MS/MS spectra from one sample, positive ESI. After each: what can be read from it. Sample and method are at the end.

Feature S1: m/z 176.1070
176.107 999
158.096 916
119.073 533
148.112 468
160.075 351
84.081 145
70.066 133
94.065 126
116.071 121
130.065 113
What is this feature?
The ion is C11H14NO+. RT = 38 s.
Peak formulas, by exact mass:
  176.107 C11H14NO+ (precursor)
  160.075 C10H10NO+ (CH4 lost)
  158.096 C11H12N+ (H2O lost)
  148.112 C10H14N+ (CO lost)
  130.065 C9H8N+ (C2H6O lost)
  119.073 C8H9N+•
  94.065 C6H8N+ (C5H6O lost)
  84.081 C5H10N+ (C6H4O lost)
  70.066 C4H8N+ (C7H6O lost)

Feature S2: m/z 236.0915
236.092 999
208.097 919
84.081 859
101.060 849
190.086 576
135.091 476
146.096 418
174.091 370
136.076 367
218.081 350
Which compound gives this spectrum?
Best ion formula, uncertain: C12H14NO4+. RT = 35 s.
Peak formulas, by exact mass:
  236.092 C12H14NO4+ (precursor)
  218.081 C12H12NO3+ (H2O lost)
  208.097 C11H14NO3+ (CO lost)
  190.086 C11H12NO2+ (CH2O2 lost)
  174.091 C11H12NO+ (CH2O3 lost)
  146.096 C10H12N+ (C2H2O4 lost)
  136.076 C8H10NO+ (C4H4O3 lost)
  101.060 C5H9O2+ (C7H5NO2 lost)
  84.081 C5H10N+ (C7H4O4 lost)

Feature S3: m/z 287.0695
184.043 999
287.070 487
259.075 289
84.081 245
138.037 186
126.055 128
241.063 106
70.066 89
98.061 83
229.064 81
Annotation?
The ion is C11H15N2O5S+. RT = 37 s.
Peak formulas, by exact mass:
  287.070 C11H15N2O5S+ (precursor)
  259.075 C10H15N2O4S+ (CO lost)
  241.063 C10H13N2O3S+ (CH2O2 lost)
  229.064 C9H13N2O3S+ (C2H2O2 lost)
  184.043 C8H10NO2S+ (C3H5NO3 lost)
  138.037 C7H8NS+ (C4H7NO5 lost)
  126.055 C6H8NO2+ (C5H7NO3S lost)
  98.061 C5H8NO+ (C6H7NO4S lost)
  84.081 C5H10N+
  70.066 C4H8N+

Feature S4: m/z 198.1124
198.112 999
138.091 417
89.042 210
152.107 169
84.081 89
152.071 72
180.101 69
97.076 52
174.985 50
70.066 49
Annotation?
The ion is C10H16NO3+. RT = 38 s.
Peak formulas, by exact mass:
  198.112 C10H16NO3+ (precursor)
  180.101 C10H14NO2+ (H2O lost)
  152.107 C9H14NO+ (CH2O2 lost)
  152.071 C8H10NO2+ (C2H6O lost)
  138.091 C8H12NO+ (C2H4O2 lost)
  84.081 C5H10N+ (C5H6O3 lost)
  70.066 C4H8N+ (C6H8O3 lost)

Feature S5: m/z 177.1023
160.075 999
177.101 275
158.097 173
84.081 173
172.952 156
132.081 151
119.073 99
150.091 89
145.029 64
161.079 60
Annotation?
Ion C10H13N2O+, likely [M+H]+ of C10H12N2O; structure open. RT = 36 s.
Peak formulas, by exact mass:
  177.101 C10H13N2O+ (precursor)
  160.075 C10H10NO+ (NH3 lost)
  150.091 C9H12NO+ (HCN lost)
  132.081 C9H10N+ (CH3NO lost)
  84.081 C5H10N+ (C5H3NO lost)

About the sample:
Sample origin: Rattus norvegicus
MS platform: Q Exactive
Preparation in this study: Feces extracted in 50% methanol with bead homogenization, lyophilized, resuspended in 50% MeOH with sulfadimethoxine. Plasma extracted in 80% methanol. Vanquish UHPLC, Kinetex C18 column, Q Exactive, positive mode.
Sample: extract: methanol-water methanol-water (1:1); latitude and longitude as deposited: 42.06 N, 87.67 W; treatment: control diet; material: feces; method: C18 reverse phase, positive mode, Q Exactive; strain: Sprague Dawley; time: time point 1
Dataset: ONR Primary - Stool and Plasma
